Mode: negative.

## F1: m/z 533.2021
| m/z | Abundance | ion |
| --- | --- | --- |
| 57.0345 | 6 | C3H5O- |
| 99.0449 | 8 | C5H7O2- |
| 99.0814 | 6 | C6H11O- |
| 123.0449 | 58 | C7H7O2- |
| 125.0605 | 10 | C7H9O2- |
| 135.0449 | 14 | C8H7O2- |
| 141.0919 | 16 | C8H13O2- |
| 163.1125 | 19 | C11H15O- |
| 207.1024 | 100 | C12H15O3- |
| 219.1024 | 40 | C13H15O3- |
| 225.1130 | 32 | C12H17O4- |
| 319.1547 | 19 | C18H23O5- |
| 361.2013 | 11 | C21H29O5- |
| 471.2018 | 25 | C26H31O8- (loss of CH2O3) |
Ion C27H33O11-, likely [M-H]- of C27H34O11; structure open.

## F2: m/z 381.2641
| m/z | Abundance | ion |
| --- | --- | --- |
| 52.9312 | 6 |  |
| 116.9284 | 11 |  |
| 179.1078 | 12 | C11H15O2- |
| 181.1229 | 31 | C11H17O2- |
| 199.1339 | 77 | C11H19O3- |
| 216.2535 | 28 |  |
| 277.1805 | 90 | C17H25O3- |
| 279.1964 | 17 | C17H27O3- |
| 287.2644 | 7 |  |
| 295.1911 | 100 | C17H27O4- (loss of C5H10O) |
| 363.2543 | 20 | C22H35O4- (loss of H2O) |
| 381.2654 | 10 | C22H37O5- (precursor) |
Ion C22H37O5-, likely [M-H]- of C22H38O5; structure open.

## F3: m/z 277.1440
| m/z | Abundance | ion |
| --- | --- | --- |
| 64.0760 | 8 |  |
| 84.9485 | 7 |  |
| 110.0585 | 7 |  |
| 120.0215 | 9 |  |
| 121.0292 | 100 | C7H5O2- |
| 215.9322 | 16 |  |
| 215.9574 | 28 |  |
| 264.8203 | 7 |  |
| 277.1430 | 42 | C16H21O4- (precursor) |
Ion C16H21O4-, likely [M-H]- of C16H22O4; structure open.

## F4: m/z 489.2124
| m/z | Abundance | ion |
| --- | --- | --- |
| 57.0345 | 16 | C3H5O- |
| 83.0140 | 9 | C4H3O2- |
| 99.0452 | 20 | C5H7O2- |
| 99.0816 | 20 | C6H11O- |
| 123.0452 | 62 | C7H7O2- |
| 125.0608 | 21 | C7H9O2- |
| 135.0453 | 18 | C8H7O2- |
| 141.0921 | 45 | C8H13O2- |
| 163.1126 | 18 | C11H15O- |
| 207.1024 | 100 | C12H15O3- |
| 219.1024 | 49 | C13H15O3- |
| 225.1131 | 55 | C12H17O4- |
| 319.1548 | 45 | C18H23O5- |
| 361.2017 | 24 | C21H29O5- |
Best ion formula, uncertain: C26H33O9-.

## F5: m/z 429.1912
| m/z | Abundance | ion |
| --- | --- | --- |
| 97.0568 | 5 |  |
| 139.0761 | 18 | C8H11O2- |
| 185.0080 | 4 | C7H5O6- |
| 245.1183 | 7 | C15H17O3- |
| 287.1300 | 8 |  |
| 301.1808 | 7 | C19H25O3- |
| 303.1602 | 10 | C18H23O4- |
| 343.1937 | 6 |  |
| 345.1700 | 45 | C20H25O5- (loss of C4H4O2) |
| 350.2892 | 5 |  |
| 385.2018 | 100 | C23H29O5- (loss of CO2) |
| 386.2074 | 6 |  |
| 429.1919 | 13 | C24H29O7- (precursor) |
Ion C24H29O7-, likely [M-H]- of C24H30O7; structure open.

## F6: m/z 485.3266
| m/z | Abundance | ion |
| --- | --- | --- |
| 53.9260 | 2 |  |
| 115.9199 | 2 |  |
| 131.8321 | 1 |  |
| 139.0761 | 33 | C8H11O2- |
| 179.1068 | 3 | C11H15O2- |
| 216.2050 | 6 |  |
| 223.0972 | 19 | C12H15O4- |
| 257.2967 | 1 |  |
| 263.0739 | 1 |  |
| 428.4587 | 1 |  |
| 437.3061 | 3 | C29H41O3- (loss of CH4O2) |
| 455.3169 | 14 | C29H43O4- (loss of CH2O) |
| 458.2298 | 1 |  |
| 485.3268 | 100 | C30H45O5- (precursor) |
Composition C30H45O5-; not identified further.

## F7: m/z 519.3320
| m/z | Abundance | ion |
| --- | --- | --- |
| 71.0140 | 7 | C3H3O2- |
| 98.0375 | 4 |  |
| 171.8720 | 3 |  |
| 310.2583 | 3 |  |
| 395.2961 | 16 |  |
| 407.2956 | 6 | C28H39O2- |
| 423.2906 | 5 | C28H39O3- (loss of C2H8O4) |
| 425.3055 | 100 | C28H41O3- (loss of C2H6O4) |
| 439.2852 | 28 | C28H39O4- (loss of C2H8O3) |
| 443.3167 | 99 | C28H43O4- (loss of C2H4O3) |
| 444.3203 | 3 |  |
| 473.3256 | 14 | C29H45O5- (loss of CH2O2) |
| 489.3219 | 8 | C29H45O6- (loss of CH2O) |
| 519.3326 | 4 | C30H47O7- (precursor) |
Composition C30H47O7-; not identified further.

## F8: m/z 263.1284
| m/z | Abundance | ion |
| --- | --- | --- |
| 79.0551 | 2 | C6H7- |
| 121.0656 | 4 | C8H9O- |
| 123.0445 | 6 | C7H7O2- |
| 137.0968 | 2 | C9H13O- |
| 139.0760 | 12 | C8H11O2- |
| 147.0446 | 4 | C9H7O2- |
| 165.0552 | 10 | C9H9O3- (loss of C6H10O) |
| 191.0345 | 5 | C10H7O4- (loss of C5H12) |
| 202.0633 | 9 | C12H10O3-• |
| 203.1070 | 4 | C13H15O2- (loss of C2H4O2) |
| 221.1182 | 7 | C13H17O3- (loss of C2H2O) |
| 245.1181 | 6 | C15H17O3- (loss of H2O) |
| 247.0963 | 2 | C14H15O4- (loss of CH4) |
| 263.1284 | 100 | C15H19O4- (precursor) |
Composition C15H19O4-; not identified further. Likely class: Organooxygen compounds.

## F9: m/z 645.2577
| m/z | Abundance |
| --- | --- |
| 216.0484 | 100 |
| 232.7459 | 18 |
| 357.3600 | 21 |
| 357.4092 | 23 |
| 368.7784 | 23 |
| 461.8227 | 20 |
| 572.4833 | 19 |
No confident match or formula.

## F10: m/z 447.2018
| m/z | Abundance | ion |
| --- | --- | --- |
| 121.0657 | 11 | C8H9O- |
| 123.0449 | 12 | C7H7O2- |
| 139.0761 | 100 | C8H11O2- |
| 165.0556 | 7 | C9H9O3- |
| 219.1027 | 8 | C13H15O3- |
| 219.1386 | 16 | C14H19O2- |
| 221.1180 | 6 | C13H17O3- |
| 245.1182 | 7 | C15H17O3- |
| 263.1284 | 15 | C15H19O4- |
| 307.1182 | 6 | C16H19O6- |
| 316.1675 | 15 | C19H24O4-• |
| 317.1755 | 20 | C19H25O4- |
| 403.2126 | 13 | C23H31O6- (loss of CO2) |
| 447.2019 | 51 | C24H31O8- (precursor) |
Ion C24H31O8-, likely [M-H]- of C24H32O8; structure open.

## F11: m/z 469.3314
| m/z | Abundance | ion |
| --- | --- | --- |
| 123.0453 | 2 |  |
| 139.0764 | 26 | C8H11O2- |
| 179.1078 | 1 |  |
| 219.1388 | 2 |  |
| 221.1185 | 2 |  |
| 223.0975 | 9 | C12H15O4- |
| 423.3269 | 2 |  |
| 439.3214 | 95 | C29H43O3- (loss of CH2O) |
| 440.3248 | 9 |  |
| 451.3182 | 1 |  |
| 469.3321 | 100 | C30H45O4- (precursor) |
Ion C30H45O4-, likely [M-H]- of C30H46O4; structure open.

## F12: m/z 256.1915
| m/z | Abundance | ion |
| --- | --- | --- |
| 74.0247 | 100 | C2H4NO2- |
| 99.0476 | 4 |  |
| 116.9283 | 6 |  |
| 173.9872 | 5 |  |
| 256.1909 | 35 | C14H26NO3- (precursor) |
Ion C14H26NO3-, likely [M-H]- of C14H27NO3; structure open.
Candidates for C14H27NO3 [M-H]-, with the chance of each: N-Lauroylglycine, CCCCCCCCCCCC(=O)NCC(=O)O: 48% | something else: 52%

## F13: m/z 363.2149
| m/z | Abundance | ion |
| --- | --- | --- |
| 123.0445 | 7 | C7H7O2- |
| 135.0447 | 5 | C8H7O2- |
| 160.8927 | 7 |  |
| 171.1024 | 26 | C9H15O3- |
| 191.0558 | 4 |  |
| 195.1379 | 4 | C12H19O2- |
| 207.1032 | 6 | C12H15O3- |
| 277.2170 | 37 | C18H29O2- (loss of CH3NaO3) |
| 295.2271 | 100 | C18H31O3- (loss of CHNaO2) |
| 296.2304 | 5 |  |
| 317.2095 | 12 | C18H30NaO3- (loss of CH2O2) |
| 319.1516 | 5 | C16H24NaO5- (loss of C3H8) |
| 335.2074 | 4 |  |
| 363.2147 | 28 | C19H32NaO5- (precursor) |
Composition C19H32NaO5-; not identified further. Likely class: Fatty Acyls. Another ion of the same compound would help confirm this.

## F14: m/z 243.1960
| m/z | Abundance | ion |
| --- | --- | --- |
| 59.0136 | 8 | C2H3O2- |
| 142.8149 | 3 |  |
| 163.0393 | 3 |  |
| 182.9257 | 4 |  |
| 195.1749 | 4 | C13H23O- (loss of CH4O2) |
| 197.1905 | 75 | C13H25O- (loss of CH2O2) |
| 198.1938 | 4 |  |
| 243.1960 | 100 | C14H27O3- (precursor) |
Composition C14H27O3-; not identified further.

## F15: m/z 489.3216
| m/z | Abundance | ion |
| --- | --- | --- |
| 60.9931 | 1 |  |
| 360.2459 | 2 |  |
| 363.2709 | 2 |  |
| 375.2684 | 1 |  |
| 379.2978 | 2 |  |
| 392.2721 | 2 |  |
| 393.2805 | 3 |  |
| 395.2957 | 2 | C27H39O2- (loss of C2H6O4) |
| 407.2960 | 3 | C28H39O2- (loss of CH6O4) |
| 411.2943 | 2 |  |
| 427.3222 | 1 |  |
| 441.3007 | 49 | C28H41O4- (loss of CH4O2) |
| 442.3045 | 4 |  |
| 489.3226 | 100 | C29H45O6- (precursor) |
Ion C29H45O6-, likely [M-H]- of C29H46O6; structure open. Likely class: Steroids and steroid derivatives.
Candidates for C29H46O6 [M-H]-, with the chance of each: CC1CCC2(C(=O)O)CC3(C)C(=CCC4C3(C)CC(O)C3(O)C(C)(CO)C(O)CCC43C)C2C1C: 25% | CC1(C)CCC2(C(=O)O)CCC3C(=CCC4C3(C)CCC3C(C)(CO)C(O)C(O)CC43C)C2C1O: 17% | CC1CCC2(C(=O)O)CCC3C(=CCC4C3(C)CCC3C(C)(CO)C(O)C(O)CC43C)C2C1(C)O: 9% | CC1(C)CCC2(CCC3(C)C(=CCC4C5(C)CC(O)C(O)C(CO)(C(=O)O)C5CCC43C)C2O)C1 (in silico): 4% | something else: 45%

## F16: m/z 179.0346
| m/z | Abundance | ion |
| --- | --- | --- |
| 59.0138 | 14 | C2H3O2- |
| 71.0137 | 11 | C3H3O2- |
| 80.0265 | 16 | C5H4O-• |
| 81.0343 | 37 | C5H5O- (loss of C4H2O3) |
| 87.0086 | 16 | C3H3O3- (loss of C6H4O) |
| 107.0499 | 18 | C7H7O- (loss of C2O3) |
| 121.0296 | 7 | C7H5O2- (loss of C2H2O2) |
| 121.1556 | 8 |  |
| 134.0359 | 7 |  |
| 135.0448 | 100 | C8H7O2- (loss of CO2) |
| 148.9003 | 17 |  |
| 161.0462 | 7 |  |
| 179.0351 | 35 | C9H7O4- (precursor) |
Composition C9H7O4-; not identified further.

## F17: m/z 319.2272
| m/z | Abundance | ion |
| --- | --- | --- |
| 115.9205 | 7 |  |
| 116.9283 | 2 |  |
| 123.0451 | 10 | C7H7O2- |
| 135.0446 | 3 | C8H7O2- |
| 139.1142 | 2 |  |
| 147.0440 | 3 | C9H7O2- |
| 163.1122 | 2 | C11H15O- |
| 207.1023 | 12 | C12H15O3- |
| 216.1185 | 7 |  |
| 219.1019 | 3 | C13H15O3- |
| 231.1022 | 3 |  |
| 275.0918 | 6 |  |
| 275.2375 | 3 | C19H31O- (loss of CO2) |
| 319.2274 | 100 | C20H31O3- (precursor) |
Composition C20H31O3-; not identified further.

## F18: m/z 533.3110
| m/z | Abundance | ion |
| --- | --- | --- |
| 71.0139 | 3 |  |
| 123.0449 | 5 | C7H7O2- |
| 167.0352 | 5 | C8H7O4- |
| 207.1026 | 5 | C12H15O3- |
| 391.2674 | 3 |  |
| 409.2747 | 20 | C27H37O3- |
| 437.2704 | 3 |  |
| 439.2849 | 90 | C28H39O4- (loss of C2H6O4) |
| 440.2903 | 6 |  |
| 453.2635 | 28 | C28H37O5- (loss of C2H8O3) |
| 457.2959 | 100 | C28H41O5- (loss of C2H4O3) |
| 458.3027 | 2 |  |
| 503.3004 | 7 | C29H43O7- (loss of CH2O) |
| 533.3143 | 8 | C30H45O8- (precursor) |
Ion C30H45O8-, likely [M-H]- of C30H46O8; structure open.
Candidates for C30H46O8 [M-H]-, with the chance of each: CC1(C)CCC2(C(=O)O)CCC3(CO)C(=CCC4C5(C)CC(O)C(O)C(CO)(C(=O)O)C5CCC43C)C2C1 (in silico): 5% | COC(=O)C1(CO)C(O)C(O)CC2(C)C3CCC4=C(CCC5(C(=O)O)C(O)CC(C)(C)CC45)C3(C)CCC21 (in silico): 3% | COC(=O)C1(CO)C(O)C(O)CC2(C)C1CCC1(C)C2CC=C2C(O)C3(CCC(C)(C(=O)O)C3)CCC21C (in silico): 3% | something else: 89%

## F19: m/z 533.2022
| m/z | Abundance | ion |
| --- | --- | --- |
| 57.0345 | 7 | C3H5O- |
| 99.0450 | 11 | C5H7O2- |
| 99.0813 | 9 | C6H11O- |
| 123.0449 | 57 | C7H7O2- |
| 125.0604 | 14 | C7H9O2- |
| 135.0448 | 16 | C8H7O2- |
| 141.0918 | 23 | C8H13O2- |
| 163.1125 | 17 | C11H15O- |
| 207.1023 | 100 | C12H15O3- |
| 219.1023 | 45 | C13H15O3- |
| 225.1129 | 46 | C12H17O4- |
| 319.1546 | 26 | C18H23O5- |
| 361.2018 | 14 | C21H29O5- |
| 471.2015 | 16 | C26H31O8- (loss of CH2O3) |
Ion C27H33O11-, likely [M-H]- of C27H34O11; structure open.

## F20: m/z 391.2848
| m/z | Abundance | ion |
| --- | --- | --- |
| 69.0343 | 1 |  |
| 218.9743 | 1 |  |
| 262.9643 | 2 |  |
| 327.2683 | 3 | C23H35O- (loss of CH2O2 + H2O) |
| 343.2632 | 4 | C23H35O2- (loss of CH4O2) |
| 345.2785 | 8 | C23H37O2- (loss of CH2O2) |
| 347.2960 | 2 |  |
| 355.2638 | 2 | C24H35O2- (loss of 2 H2O) |
| 391.2849 | 100 | C24H39O4- (precursor) |
[M-H]- of Deoxycholic acid (C24H40O4); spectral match. CC(CCC(=O)O)C1CCC2C3CCC4CC(O)CCC4(C)C3CC(O)C12C Could also be ChenoDeoxyCholic acid (CC(CCC(=O)O)C1CCC2C3C(O)CC4CC(O)CCC4(C)C3CCC12C). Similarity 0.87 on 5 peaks.

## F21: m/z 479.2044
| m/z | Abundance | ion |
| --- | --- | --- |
| 78.9590 | 100 | O3P- |
| 96.9695 | 32 | H2O4P- |
| 120.9691 | 2 |  |
| 138.9802 | 8 | C2H4O5P- |
| 143.9766 | 1 |  |
| 190.2112 | 1 |  |
| 241.0121 | 9 | C6H10O8P- |
| 303.8266 | 1 |  |
| 313.0080 | 1 |  |
| 317.1511 | 14 | C15H26O5P- |
| 337.3220 | 1 |  |
| 359.1632 | 6 | C17H28O6P- |
| 461.1959 | 4 |  |
| 479.2050 | 37 | C21H36O10P- (precursor) |
Ion C21H36O10P-, likely [M-H]- of C21H37O10P; structure open.

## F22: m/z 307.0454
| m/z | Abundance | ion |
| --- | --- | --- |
| 69.0344 | 100 | C4H5O- |
| 97.0292 | 27 | C5H5O2- |
| 99.0085 | 22 | C4H3O3- |
| 121.0291 | 40 | C7H5O2- |
| 122.1626 | 15 |  |
| 141.0198 | 23 | C6H5O4- |
| 180.1392 | 17 |  |
| 185.0086 | 24 | C7H5O6- |
Composition C14H11O8-; not identified further.

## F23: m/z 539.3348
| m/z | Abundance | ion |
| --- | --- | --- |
| 59.9269 | 2 |  |
| 62.0049 | 1 |  |
| 82.0478 | 1 |  |
| 117.8358 | 1 |  |
| 192.1571 | 1 |  |
| 222.1593 | 2 |  |
| 233.0717 | 1 |  |
| 393.3169 | 1 |  |
| 471.3474 | 100 | C30H47O4- (loss of CHNaO2) |
| 472.3503 | 9 |  |
| 539.3351 | 70 | C31H48NaO6- (precursor) |
Composition C31H48NaO6-; not identified further. Another ion of the same compound would help confirm this.

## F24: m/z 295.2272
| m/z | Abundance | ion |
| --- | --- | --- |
| 59.0138 | 2 | C2H3O2- |
| 171.1025 | 24 | C9H15O3- |
| 183.1014 | 1 |  |
| 195.1389 | 5 |  |
| 277.2167 | 40 | C18H29O2- (loss of H2O) |
| 278.2204 | 3 |  |
| 295.2272 | 100 | C18H31O3- (precursor) |
[M-H]- of FA 18:2;O, C18H32O3; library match, given at the level the spectrum supports. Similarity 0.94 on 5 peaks.

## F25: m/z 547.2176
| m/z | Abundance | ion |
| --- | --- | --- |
| 57.0345 | 10 | C3H5O- |
| 99.0449 | 14 | C5H7O2- |
| 99.0813 | 13 | C6H11O- |
| 123.0448 | 41 | C7H7O2- |
| 125.0603 | 20 | C7H9O2- |
| 141.0918 | 28 | C8H13O2- |
| 149.0604 | 20 | C9H9O2- |
| 163.1124 | 17 | C11H15O- |
| 189.1281 | 14 | C13H17O- |
| 207.1023 | 100 | C12H15O3- |
| 225.1128 | 56 | C12H17O4- |
| 233.1178 | 91 | C14H17O3- |
| 333.1705 | 14 | C19H25O5- |
| 485.2185 | 15 | C27H33O8- (loss of CH2O3) |
Best ion formula, uncertain: C28H35O11-.

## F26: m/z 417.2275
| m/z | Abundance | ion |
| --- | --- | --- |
| 59.0135 | 3 | C2H3O2- |
| 71.0138 | 4 | C3H3O2- |
| 98.0008 | 18 | C4H2O3-• |
| 99.0087 | 14 | C4H3O3- |
| 217.2498 | 2 |  |
| 218.0678 | 6 |  |
| 231.0272 | 5 |  |
| 299.2021 | 8 |  |
| 301.2175 | 8 | C20H29O2- |
| 311.2411 | 2 |  |
| 355.2291 | 5 |  |
| 373.2398 | 7 |  |
| 399.2161 | 3 | C24H31O5- (loss of H2O) |
| 417.2283 | 100 | C24H33O6- (precursor) |
Ion C24H33O6-, likely [M-H]- of C24H34O6; structure open.
Candidates for C24H34O6 [M-H]-, with the chance of each: CC(C)C1=CC23CCC4C(C)(C(=O)O)CCCC4(C)C2CC1C(C(=O)O)C3C(=O)O: 43% | CC(C)C1=CC23CCC4C(C)(C(=O)O)CCCC4(C)C2CC1C(OC=O)C3C(=O)O: 5% | something else: 52%

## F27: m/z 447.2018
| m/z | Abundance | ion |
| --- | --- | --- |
| 121.0656 | 11 | C8H9O- |
| 123.0451 | 13 | C7H7O2- |
| 139.0763 | 100 | C8H11O2- |
| 165.0555 | 7 | C9H9O3- |
| 219.1029 | 8 | C13H15O3- |
| 219.1385 | 18 | C14H19O2- |
| 221.1174 | 5 | C13H17O3- |
| 245.1178 | 8 | C15H17O3- |
| 263.1281 | 13 | C15H19O4- |
| 307.1174 | 7 | C16H19O6- |
| 316.1674 | 17 | C19H24O4-• |
| 317.1751 | 23 | C19H25O4- |
| 403.2121 | 15 | C23H31O6- (loss of CO2) |
| 447.2017 | 57 | C24H31O8- (precursor) |
Ion C24H31O8-, likely [M-H]- of C24H32O8; structure open.

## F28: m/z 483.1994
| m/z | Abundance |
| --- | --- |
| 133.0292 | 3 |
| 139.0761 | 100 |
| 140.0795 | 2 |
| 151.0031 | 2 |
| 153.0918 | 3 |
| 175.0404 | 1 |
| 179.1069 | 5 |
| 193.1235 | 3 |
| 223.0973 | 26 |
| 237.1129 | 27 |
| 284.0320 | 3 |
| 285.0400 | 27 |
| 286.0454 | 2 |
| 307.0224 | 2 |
Unassigned.

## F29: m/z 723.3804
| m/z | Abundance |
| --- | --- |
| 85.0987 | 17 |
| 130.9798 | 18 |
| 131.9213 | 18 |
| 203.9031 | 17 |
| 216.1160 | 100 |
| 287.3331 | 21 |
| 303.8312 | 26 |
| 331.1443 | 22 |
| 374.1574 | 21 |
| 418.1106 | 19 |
No confident match or formula.

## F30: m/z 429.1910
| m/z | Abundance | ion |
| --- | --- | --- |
| 139.0758 | 19 | C8H11O2- |
| 245.1172 | 10 | C15H17O3- |
| 247.0966 | 8 | C14H15O4- |
| 259.0602 | 7 | C14H11O5- |
| 287.1287 | 9 | C17H19O4- |
| 299.1295 | 5 |  |
| 301.1797 | 10 | C19H25O3- |
| 303.1593 | 9 | C18H23O4- |
| 341.2105 | 6 |  |
| 343.1894 | 7 |  |
| 345.1700 | 51 | C20H25O5- (loss of C4H4O2) |
| 385.2015 | 100 | C23H29O5- (loss of CO2) |
| 386.2071 | 5 |  |
| 429.1919 | 11 | C24H29O7- (precursor) |
Ion C24H29O7-, likely [M-H]- of C24H30O7; structure open.

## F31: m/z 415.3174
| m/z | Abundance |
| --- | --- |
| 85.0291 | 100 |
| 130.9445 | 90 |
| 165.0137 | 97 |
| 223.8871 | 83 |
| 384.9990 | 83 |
Not annotated.

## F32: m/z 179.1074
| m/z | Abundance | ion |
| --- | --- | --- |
| 59.0135 | 2 |  |
| 65.0030 | 2 |  |
| 67.0189 | 2 |  |
| 75.0089 | 3 |  |
| 78.9589 | 2 |  |
| 80.0267 | 29 | C5H4O-• |
| 81.0345 | 65 | C5H5O- (loss of C6H10O) |
| 83.0139 | 2 |  |
| 87.0086 | 5 |  |
| 109.0292 | 3 | C6H5O2- (loss of C5H10) |
| 135.0451 | 17 | C8H7O2- (loss of C3H8) |
| 137.0969 | 11 | C9H13O- (loss of C2H2O) |
| 148.9007 | 3 |  |
| 179.1076 | 100 | C11H15O2- (precursor) |
Ion C11H15O2-, likely [M-H]- of C11H16O2; structure open.
Candidates for C11H16O2 [M-H]-, with the chance of each: 1-(furan-2-yl)heptan-2-one, CCCCCC(=O)Cc1ccco1: 16% | Olivetol, CCCCCc1cc(O)cc(O)c1: 6% | something else: 78%

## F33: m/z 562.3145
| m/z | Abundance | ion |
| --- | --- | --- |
| 78.9586 | 6 | O3P- |
| 99.9257 | 7 |  |
| 100.9254 | 4 |  |
| 115.9206 | 7 |  |
| 116.9205 | 3 |  |
| 116.9283 | 5 |  |
| 117.9280 | 3 |  |
| 242.0802 | 3 |  |
| 258.9520 | 3 |  |
| 269.0451 | 27 | C15H9O5- |
| 277.2169 | 100 | C18H29O2- |
| 278.2204 | 5 |  |
| 502.2932 | 31 | C25H45NO7P- (loss of C2H4O2) |
| 543.9874 | 5 |  |
Lipid: LPC 18:3 (C26H48NO7P, [M+HCOO]-). The chain is known only by its carbons and double bonds.
